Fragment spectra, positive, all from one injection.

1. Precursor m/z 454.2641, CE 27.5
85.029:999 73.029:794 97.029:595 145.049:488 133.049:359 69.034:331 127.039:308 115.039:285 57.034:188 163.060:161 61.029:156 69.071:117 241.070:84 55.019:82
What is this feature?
C20H40NO10+; most likely C20H36O10 as [M+NH4]+. No structure assigned.
Peaks: 55.019 C3H3O+; 57.034 C3H5O+; 61.029 C2H5O2+; 69.034 C4H5O+; 69.071 C5H9+; 73.029 C3H5O2+; 85.029 C4H5O2+; 97.029 C5H5O2+; 115.039 C5H7O3+; 127.039 C6H7O3+; 133.049 C5H9O4+; 145.049 C6H9O4+; 163.060 C6H11O5+; 241.070 C11H13O6+

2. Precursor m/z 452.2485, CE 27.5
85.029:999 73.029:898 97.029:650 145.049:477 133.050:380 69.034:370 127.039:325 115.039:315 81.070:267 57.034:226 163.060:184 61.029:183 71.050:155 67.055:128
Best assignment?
C20H38NO10+; most likely C20H34O10 as [M+NH4]+. No structure assigned.
Peaks: 57.034 C3H5O+; 61.029 C2H5O2+; 67.055 C5H7+; 69.034 C4H5O+; 71.050 C4H7O+; 73.029 C3H5O2+; 81.070 C6H9+; 85.029 C4H5O2+; 97.029 C5H5O2+; 115.039 C5H7O3+; 127.039 C6H7O3+; 133.050 C5H9O4+; 145.049 C6H9O4+; 163.060 C6H11O5+

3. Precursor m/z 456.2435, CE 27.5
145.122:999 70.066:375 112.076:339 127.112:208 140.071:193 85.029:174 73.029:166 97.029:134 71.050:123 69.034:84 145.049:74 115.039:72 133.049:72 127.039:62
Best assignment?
Composition C19H38NO11+; not identified further. Class: Fatty Acyls.
Peaks: 69.034 C4H5O+; 71.050 C4H7O+; 73.029 C3H5O2+; 85.029 C4H5O2+; 97.029 C5H5O2+; 115.039 C5H7O3+; 127.039 C6H7O3+; 127.112 C8H15O+; 133.049 C5H9O4+; 145.049 C6H9O4+; 145.122 C8H17O2+

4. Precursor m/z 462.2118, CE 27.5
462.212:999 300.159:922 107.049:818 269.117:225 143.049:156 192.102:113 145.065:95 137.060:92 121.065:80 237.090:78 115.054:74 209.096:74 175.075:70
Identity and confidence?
C24H32NO8+; most likely C24H31NO8 as [M+H]+. No structure assigned. Class: Isoquinolines and derivatives.
Peaks: 107.049 C7H7O+; 115.054 C9H7+; 121.065 C8H9O+; 137.060 C8H9O2+; 143.049 C10H7O+; 145.065 C10H9O+; 175.075 C11H11O2+; 192.102 C11H14NO2+; 209.096 C15H13O+; 237.090 C16H13O2+; 269.117 C17H17O3+ (loss of C7H15NO5); 300.159 C18H22NO3+ (loss of C6H10O5); 462.212 precursor

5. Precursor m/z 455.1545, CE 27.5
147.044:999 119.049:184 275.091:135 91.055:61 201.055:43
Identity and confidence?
Composition C21H27O11+; not identified further.
Peaks: 91.055 C7H7+; 119.049 C8H7O+; 147.044 C9H7O2+; 201.055 C12H9O3+; 275.091 C15H15O5+ (loss of C6H12O6)

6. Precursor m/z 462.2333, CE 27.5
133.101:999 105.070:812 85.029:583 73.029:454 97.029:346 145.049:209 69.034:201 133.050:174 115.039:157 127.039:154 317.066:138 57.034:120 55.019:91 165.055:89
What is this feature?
C21H36NO10+; most likely C21H32O10 as [M+NH4]+. No structure assigned.
Possible structures for C21H32O10 [M+NH4]+ (probability): CC(C)c1ccc(COC2OC(COC3OCC(O)(CO)C3O)C(O)C(O)C2O)cc1 (in silico) 0.15; CC(C)c1ccc(COC2OC(COC3OCC(O)C(O)C3O)C(O)C(O)C2O)cc1 0.11; none of these 0.74
Peaks: 55.019 C3H3O+; 57.034 C3H5O+; 69.034 C4H5O+; 73.029 C3H5O2+; 85.029 C4H5O2+; 97.029 C5H5O2+; 105.070 C8H9+; 115.039 C5H7O3+; 127.039 C6H7O3+; 133.050 C5H9O4+; 133.101 C10H13+; 145.049 C6H9O4+; 165.055 C9H9O3+

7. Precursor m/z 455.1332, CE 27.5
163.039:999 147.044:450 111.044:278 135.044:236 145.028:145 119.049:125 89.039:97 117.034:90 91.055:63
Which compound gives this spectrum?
Composition C24H23O9+; not identified further. Class: Cinnamic acids and derivatives.
Peaks: 89.039 C7H5+; 91.055 C7H7+; 111.044 C6H7O2+; 117.034 C8H5O+; 119.049 C8H7O+; 135.044 C8H7O2+; 145.028 C9H5O2+; 147.044 C9H7O2+; 163.039 C9H7O3+

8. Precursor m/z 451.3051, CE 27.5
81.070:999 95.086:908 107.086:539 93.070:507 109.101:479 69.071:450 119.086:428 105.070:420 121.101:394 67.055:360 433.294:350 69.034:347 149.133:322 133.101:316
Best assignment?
Best ion formula, uncertain: C26H43O6+.
Peaks: 67.055 C5H7+; 69.034 C4H5O+; 69.071 C5H9+; 81.070 C6H9+; 93.070 C7H9+; 95.086 C7H11+; 105.070 C8H9+; 107.086 C8H11+; 109.101 C8H13+; 119.086 C9H11+; 121.101 C9H13+; 133.101 C10H13+; 149.133 C11H17+; 433.294 C26H41O5+ (loss of H2O)

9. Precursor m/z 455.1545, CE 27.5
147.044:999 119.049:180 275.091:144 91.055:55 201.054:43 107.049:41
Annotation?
Composition C21H27O11+; not identified further.
Peaks: 91.055 C7H7+; 107.049 C7H7O+; 119.049 C8H7O+; 147.044 C9H7O2+; 201.054 C12H9O3+; 275.091 C15H15O5+ (loss of C6H12O6)

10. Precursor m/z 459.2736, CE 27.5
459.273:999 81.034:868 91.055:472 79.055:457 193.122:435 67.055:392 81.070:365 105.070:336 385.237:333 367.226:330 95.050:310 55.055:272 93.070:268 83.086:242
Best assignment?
Composition C27H39O6+; not identified further.
Peaks: 55.055 C4H7+; 67.055 C5H7+; 79.055 C6H7+; 81.034 C5H5O+; 81.070 C6H9+; 83.086 C6H11+; 91.055 C7H7+; 93.070 C7H9+; 95.050 C6H7O+; 105.070 C8H9+; 193.122 C12H17O2+; 367.226 C24H31O3+ (loss of C3H8O3); 385.237 C24H33O4+ (loss of C3H6O2); 459.273 precursor

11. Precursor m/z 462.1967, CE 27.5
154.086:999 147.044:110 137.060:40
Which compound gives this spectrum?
Composition C20H32NO11+; not identified further.
Peaks: 137.060 C8H9O2+; 147.044 C9H7O2+; 154.086 C8H12NO2+

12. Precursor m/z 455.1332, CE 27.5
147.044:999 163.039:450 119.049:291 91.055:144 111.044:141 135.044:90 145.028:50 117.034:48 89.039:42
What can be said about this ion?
Composition C24H23O9+; not identified further. Class: Cinnamic acids and derivatives.
Peaks: 89.039 C7H5+; 91.055 C7H7+; 111.044 C6H7O2+; 117.034 C8H5O+; 119.049 C8H7O+; 135.044 C8H7O2+; 145.028 C9H5O2+; 147.044 C9H7O2+; 163.039 C9H7O3+

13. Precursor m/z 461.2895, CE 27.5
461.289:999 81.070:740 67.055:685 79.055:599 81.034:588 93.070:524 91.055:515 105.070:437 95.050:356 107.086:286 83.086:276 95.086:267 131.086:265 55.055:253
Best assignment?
Composition C27H41O6+; not identified further.
Peaks: 55.055 C4H7+; 67.055 C5H7+; 79.055 C6H7+; 81.034 C5H5O+; 81.070 C6H9+; 83.086 C6H11+; 91.055 C7H7+; 93.070 C7H9+; 95.050 C6H7O+; 95.086 C7H11+; 105.070 C8H9+; 107.086 C8H11+; 131.086 C10H11+; 461.289 precursor

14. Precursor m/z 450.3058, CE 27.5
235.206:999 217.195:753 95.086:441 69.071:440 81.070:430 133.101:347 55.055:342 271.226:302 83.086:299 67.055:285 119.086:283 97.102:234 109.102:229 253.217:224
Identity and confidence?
C22H44NO8+; most likely C22H40O8 as [M+NH4]+. No structure assigned.
Peaks: 55.055 C4H7+; 67.055 C5H7+; 69.071 C5H9+; 81.070 C6H9+; 83.086 C6H11+; 95.086 C7H11+; 97.102 C7H13+; 109.102 C8H13+; 119.086 C9H11+; 133.101 C10H13+; 217.195 C16H25+; 235.206 C16H27O+; 253.217 C16H29O2+ (loss of C6H15NO6); 271.226 C16H31O3+ (loss of C6H13NO5)

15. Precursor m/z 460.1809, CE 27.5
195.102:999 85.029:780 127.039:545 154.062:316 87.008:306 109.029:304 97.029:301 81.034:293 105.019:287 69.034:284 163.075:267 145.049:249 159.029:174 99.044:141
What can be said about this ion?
C20H30NO11+; most likely C20H26O11 as [M+NH4]+. No structure assigned.
Possible structures for C20H26O11 [M+NH4]+ (probability): C=CCc1cc(OC)c(OC2OC(COC(=O)CC(=O)O)C(O)C(O)C2O)c(OC)c1 (in silico) 0.11; none of these 0.89
Peaks: 69.034 C4H5O+; 81.034 C5H5O+; 85.029 C4H5O2+; 87.008 C3H3O3+; 97.029 C5H5O2+; 99.044 C5H7O2+; 105.019 C3H5O4+; 109.029 C6H5O2+; 127.039 C6H7O3+; 145.049 C6H9O4+; 154.062 C8H10O3+•; 159.029 C6H7O5+; 163.075 C10H11O2+; 195.102 C11H15O3+

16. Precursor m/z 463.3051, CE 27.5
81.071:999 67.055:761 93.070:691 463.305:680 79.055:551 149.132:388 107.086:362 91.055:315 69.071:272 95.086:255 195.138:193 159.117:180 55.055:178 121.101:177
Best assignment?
Composition C27H43O6+; not identified further.
Peaks: 55.055 C4H7+; 67.055 C5H7+; 69.071 C5H9+; 79.055 C6H7+; 81.071 C6H9+; 91.055 C7H7+; 93.070 C7H9+; 95.086 C7H11+; 107.086 C8H11+; 121.101 C9H13+; 149.132 C11H17+; 159.117 C12H15+; 195.138 C12H19O2+; 463.305 precursor

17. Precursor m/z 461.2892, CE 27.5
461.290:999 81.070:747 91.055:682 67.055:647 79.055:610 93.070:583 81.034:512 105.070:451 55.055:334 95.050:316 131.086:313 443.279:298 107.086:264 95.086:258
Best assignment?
Composition C27H41O6+; not identified further.
Peaks: 55.055 C4H7+; 67.055 C5H7+; 79.055 C6H7+; 81.034 C5H5O+; 81.070 C6H9+; 91.055 C7H7+; 93.070 C7H9+; 95.050 C6H7O+; 95.086 C7H11+; 105.070 C8H9+; 107.086 C8H11+; 131.086 C10H11+; 443.279 C27H39O5+ (loss of H2O); 461.290 precursor

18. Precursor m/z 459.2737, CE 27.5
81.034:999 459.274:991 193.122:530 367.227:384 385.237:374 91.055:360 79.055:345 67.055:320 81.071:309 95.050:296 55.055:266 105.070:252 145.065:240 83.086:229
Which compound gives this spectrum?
Composition C27H39O6+; not identified further.
Peaks: 55.055 C4H7+; 67.055 C5H7+; 79.055 C6H7+; 81.034 C5H5O+; 81.071 C6H9+; 83.086 C6H11+; 91.055 C7H7+; 95.050 C6H7O+; 105.070 C8H9+; 145.065 C10H9O+; 193.122 C12H17O2+; 367.227 C24H31O3+ (loss of C3H8O3); 385.237 C24H33O4+ (loss of C3H6O2); 459.274 precursor

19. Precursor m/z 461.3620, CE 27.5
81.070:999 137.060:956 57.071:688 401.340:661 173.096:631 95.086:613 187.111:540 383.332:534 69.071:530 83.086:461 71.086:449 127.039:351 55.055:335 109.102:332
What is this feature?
Composition C29H49O4+; not identified further.
Peaks: 55.055 C4H7+; 57.071 C4H9+; 69.071 C5H9+; 71.086 C5H11+; 81.070 C6H9+; 83.086 C6H11+; 95.086 C7H11+; 109.102 C8H13+; 127.039 C6H7O3+; 137.060 C8H9O2+; 173.096 C12H13O+; 187.111 C13H15O+; 383.332 C27H43O+ (loss of C2H6O3)

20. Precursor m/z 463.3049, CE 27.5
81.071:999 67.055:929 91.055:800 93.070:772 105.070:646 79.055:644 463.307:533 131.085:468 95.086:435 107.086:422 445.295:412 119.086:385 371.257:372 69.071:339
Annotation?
Composition C27H43O6+; not identified further.
Peaks: 67.055 C5H7+; 69.071 C5H9+; 79.055 C6H7+; 81.071 C6H9+; 91.055 C7H7+; 93.070 C7H9+; 95.086 C7H11+; 105.070 C8H9+; 107.086 C8H11+; 119.086 C9H11+; 131.085 C10H11+; 445.295 C27H41O5+ (loss of H2O); 463.307 precursor

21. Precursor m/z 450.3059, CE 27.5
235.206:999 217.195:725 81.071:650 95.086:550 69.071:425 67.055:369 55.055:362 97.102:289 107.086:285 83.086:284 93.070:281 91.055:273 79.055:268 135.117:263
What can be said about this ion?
C22H44NO8+; most likely C22H40O8 as [M+NH4]+. No structure assigned.
Peaks: 55.055 C4H7+; 67.055 C5H7+; 69.071 C5H9+; 79.055 C6H7+; 81.071 C6H9+; 83.086 C6H11+; 91.055 C7H7+; 93.070 C7H9+; 95.086 C7H11+; 97.102 C7H13+; 107.086 C8H11+; 135.117 C10H15+; 217.195 C16H25+; 235.206 C16H27O+

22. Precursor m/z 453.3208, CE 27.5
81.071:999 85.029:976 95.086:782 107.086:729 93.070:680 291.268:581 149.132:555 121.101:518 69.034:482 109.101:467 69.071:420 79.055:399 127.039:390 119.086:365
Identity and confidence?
C26H45O6+; most likely C26H44O6 as [M+H]+. No structure assigned.
Peaks: 69.034 C4H5O+; 69.071 C5H9+; 79.055 C6H7+; 81.071 C6H9+; 85.029 C4H5O2+; 93.070 C7H9+; 95.086 C7H11+; 107.086 C8H11+; 109.101 C8H13+; 119.086 C9H11+; 121.101 C9H13+; 127.039 C6H7O3+; 149.132 C11H17+; 291.268 C20H35O+ (loss of C6H10O5)

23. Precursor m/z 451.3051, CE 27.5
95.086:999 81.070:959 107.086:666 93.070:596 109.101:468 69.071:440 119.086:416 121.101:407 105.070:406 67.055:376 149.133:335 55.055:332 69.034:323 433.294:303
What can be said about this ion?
Best ion formula, uncertain: C26H43O6+.
Peaks: 55.055 C4H7+; 67.055 C5H7+; 69.034 C4H5O+; 69.071 C5H9+; 81.070 C6H9+; 93.070 C7H9+; 95.086 C7H11+; 105.070 C8H9+; 107.086 C8H11+; 109.101 C8H13+; 119.086 C9H11+; 121.101 C9H13+; 149.133 C11H17+; 433.294 C26H41O5+ (loss of H2O)

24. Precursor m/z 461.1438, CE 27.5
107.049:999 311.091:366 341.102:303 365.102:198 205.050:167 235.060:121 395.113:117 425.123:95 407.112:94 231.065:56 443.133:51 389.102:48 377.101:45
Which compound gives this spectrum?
C23H25O10+; most likely C23H24O10 as [M+H]+. No structure assigned.
Peaks: 107.049 C7H7O+; 205.050 C11H9O4+; 231.065 C13H11O4+; 235.060 C12H11O5+; 311.091 C18H15O5+ (loss of C5H10O5); 341.102 C19H17O6+ (loss of C4H8O4); 365.102 C21H17O6+ (loss of C2H8O4); 377.101 C22H17O6+ (loss of CH8O4); 389.102 C23H17O6+ (loss of H8O4); 395.113 C22H19O7+ (loss of CH6O3); 407.112 C23H19O7+ (loss of 3 H2O); 425.123 C23H21O8+ (loss of 2 H2O); 443.133 C23H23O9+ (loss of H2O)

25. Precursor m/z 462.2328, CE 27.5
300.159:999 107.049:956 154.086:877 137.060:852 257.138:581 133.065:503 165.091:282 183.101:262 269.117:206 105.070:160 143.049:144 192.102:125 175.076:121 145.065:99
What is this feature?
Best ion formula, uncertain: C21H36NO10+.
Peaks: 105.070 C8H9+; 107.049 C7H7O+; 133.065 C9H9O+; 137.060 C8H9O2+; 143.049 C10H7O+; 145.065 C10H9O+; 154.086 C8H12NO2+; 165.091 C10H13O2+; 175.076 C11H11O2+; 183.101 C10H15O3+; 192.102 C11H14NO2+; 257.138 C13H21O5+; 300.159 C18H22NO3+ (loss of C3H14O7)

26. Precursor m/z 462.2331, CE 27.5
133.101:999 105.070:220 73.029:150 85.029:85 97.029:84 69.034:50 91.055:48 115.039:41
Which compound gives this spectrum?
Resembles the [M+NH4]+ spectrum of Rosarin (OCC1OC(OCC2OC(OCC=Cc3ccccc3)C(O)C(O)C2O)C(O)C1O, m/z 446.2021); the precursor differs by +CH4. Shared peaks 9, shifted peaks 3. That gives C21H32O10 ([M+NH4]+). The link is tentative.
Peaks: 69.034 C4H5O+; 73.029 C3H5O2+; 85.029 C4H5O2+; 91.055 C7H7+; 97.029 C5H5O2+; 133.101 C10H13+

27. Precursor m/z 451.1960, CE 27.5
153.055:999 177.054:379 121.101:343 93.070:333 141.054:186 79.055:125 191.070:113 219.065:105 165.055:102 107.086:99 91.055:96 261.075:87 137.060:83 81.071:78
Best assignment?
Composition C23H31O9+; not identified further.
Peaks: 79.055 C6H7+; 81.071 C6H9+; 91.055 C7H7+; 93.070 C7H9+; 107.086 C8H11+; 121.101 C9H13+; 137.060 C8H9O2+; 141.054 C7H9O3+; 153.055 C8H9O3+; 165.055 C9H9O3+; 177.054 C10H9O3+; 191.070 C11H11O3+; 219.065 C12H11O4+; 261.075 C14H13O5+ (loss of C9H18O4)

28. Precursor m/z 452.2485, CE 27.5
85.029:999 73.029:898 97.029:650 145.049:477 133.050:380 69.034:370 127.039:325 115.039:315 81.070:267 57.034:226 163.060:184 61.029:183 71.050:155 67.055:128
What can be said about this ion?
C20H38NO10+; most likely C20H34O10 as [M+NH4]+. No structure assigned.
Peaks: 57.034 C3H5O+; 61.029 C2H5O2+; 67.055 C5H7+; 69.034 C4H5O+; 71.050 C4H7O+; 73.029 C3H5O2+; 81.070 C6H9+; 85.029 C4H5O2+; 97.029 C5H5O2+; 115.039 C5H7O3+; 127.039 C6H7O3+; 133.050 C5H9O4+; 145.049 C6H9O4+; 163.060 C6H11O5+

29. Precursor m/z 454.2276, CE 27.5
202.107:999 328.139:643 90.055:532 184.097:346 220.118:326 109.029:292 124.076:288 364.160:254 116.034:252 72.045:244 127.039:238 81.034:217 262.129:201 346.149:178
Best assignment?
C19H36NO11+; most likely C19H35NO11 as [M+H]+. No structure assigned.
Peaks: 72.045 C3H6NO+; 81.034 C5H5O+; 90.055 C3H8NO2+; 109.029 C6H5O2+; 116.034 C4H6NO3+; 124.076 C7H10NO+; 127.039 C6H7O3+; 184.097 C9H14NO3+; 202.107 C9H16NO4+; 220.118 C9H18NO5+; 262.129 C11H20NO6+ (loss of C8H16O5); 364.160 C15H26NO9+ (loss of C4H10O2)

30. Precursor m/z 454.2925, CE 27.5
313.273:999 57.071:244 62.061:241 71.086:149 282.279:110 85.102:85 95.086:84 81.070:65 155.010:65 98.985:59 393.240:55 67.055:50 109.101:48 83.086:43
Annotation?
Lipid: LPE 16:0 (C21H44NO7P, [M+H]+).
Peaks: 57.071 C4H9+; 62.061 C2H8NO+; 67.055 C5H7+; 71.086 C5H11+; 81.070 C6H9+; 83.086 C6H11+; 85.102 C6H13+; 95.086 C7H11+; 98.985 H4O4P+; 109.101 C8H13+; 155.010 C3H8O5P+; 282.279 C18H36NO+ (loss of C3H9O6P); 313.273 C19H37O3+ (loss of C2H8NO4P); 393.240 C19H38O6P+ (loss of C2H7NO)

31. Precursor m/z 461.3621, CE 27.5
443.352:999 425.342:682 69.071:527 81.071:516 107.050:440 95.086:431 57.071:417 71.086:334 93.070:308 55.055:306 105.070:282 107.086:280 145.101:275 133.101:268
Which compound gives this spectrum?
Composition C29H49O4+; not identified further. Class: Steroids and steroid derivatives.
Peaks: 55.055 C4H7+; 57.071 C4H9+; 69.071 C5H9+; 71.086 C5H11+; 81.071 C6H9+; 93.070 C7H9+; 95.086 C7H11+; 105.070 C8H9+; 107.050 C7H7O+; 107.086 C8H11+; 133.101 C10H13+; 145.101 C11H13+; 425.342 C29H45O2+ (loss of 2 H2O); 443.352 C29H47O3+ (loss of H2O)

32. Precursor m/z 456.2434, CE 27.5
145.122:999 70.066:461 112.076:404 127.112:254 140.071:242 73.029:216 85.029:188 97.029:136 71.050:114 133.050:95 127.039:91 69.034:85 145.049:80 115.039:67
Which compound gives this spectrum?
Composition C19H38NO11+; not identified further. Class: Fatty Acyls.
Peaks: 69.034 C4H5O+; 71.050 C4H7O+; 73.029 C3H5O2+; 85.029 C4H5O2+; 97.029 C5H5O2+; 115.039 C5H7O3+; 127.039 C6H7O3+; 127.112 C8H15O+; 133.050 C5H9O4+; 145.049 C6H9O4+; 145.122 C8H17O2+

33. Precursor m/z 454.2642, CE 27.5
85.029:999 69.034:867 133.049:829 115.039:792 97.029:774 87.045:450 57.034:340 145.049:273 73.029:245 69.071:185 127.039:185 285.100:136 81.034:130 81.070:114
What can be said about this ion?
C20H40NO10+; most likely C20H36O10 as [M+NH4]+. No structure assigned. Class: Fatty Acyls.
Peaks: 57.034 C3H5O+; 69.034 C4H5O+; 69.071 C5H9+; 73.029 C3H5O2+; 81.034 C5H5O+; 81.070 C6H9+; 85.029 C4H5O2+; 87.045 C4H7O2+; 97.029 C5H5O2+; 115.039 C5H7O3+; 127.039 C6H7O3+; 133.049 C5H9O4+; 145.049 C6H9O4+

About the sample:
Organism listed for the study: Cinnamomum camphora
Acquired on: Q Exactive
Project: Reference metabolome of Cinnamomum camphora, several tissues, redundant spectra removed
